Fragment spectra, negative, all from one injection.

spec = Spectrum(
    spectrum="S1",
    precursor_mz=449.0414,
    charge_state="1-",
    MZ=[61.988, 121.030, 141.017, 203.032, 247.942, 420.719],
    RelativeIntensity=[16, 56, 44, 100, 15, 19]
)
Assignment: Unknown. Observed at 1451 s. Energy setting: 30.

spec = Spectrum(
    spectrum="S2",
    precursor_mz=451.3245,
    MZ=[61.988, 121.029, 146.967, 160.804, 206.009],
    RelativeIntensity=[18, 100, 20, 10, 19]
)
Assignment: No annotation. Observed at 1450 s. Energy setting: 30.

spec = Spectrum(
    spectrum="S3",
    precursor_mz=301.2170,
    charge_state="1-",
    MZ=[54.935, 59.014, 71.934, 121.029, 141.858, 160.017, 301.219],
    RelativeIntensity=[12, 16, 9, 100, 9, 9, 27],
    label=["", "C2H3O2-", "", "C7H5O2-", "", "", "precursor"]
)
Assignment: Composition C20H29O2-; not identified further. Confidence 0.93. Observed at 1449 s. Energy setting: 30.

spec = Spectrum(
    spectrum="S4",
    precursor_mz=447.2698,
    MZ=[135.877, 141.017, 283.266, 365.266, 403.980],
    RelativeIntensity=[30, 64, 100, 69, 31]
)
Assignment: No confident match or formula. Observed at 1451 s. Energy setting: 30.

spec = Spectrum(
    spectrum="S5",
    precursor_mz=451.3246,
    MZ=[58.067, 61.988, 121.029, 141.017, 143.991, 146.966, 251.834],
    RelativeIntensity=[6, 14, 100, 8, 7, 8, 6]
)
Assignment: Unknown. Observed at 1444 s. Energy setting: 30.

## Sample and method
Acquired on: Thermo Orbitrap ID-X Tribrid
Run type: pooled QC
Method: negative mode lipidomics, C18
Run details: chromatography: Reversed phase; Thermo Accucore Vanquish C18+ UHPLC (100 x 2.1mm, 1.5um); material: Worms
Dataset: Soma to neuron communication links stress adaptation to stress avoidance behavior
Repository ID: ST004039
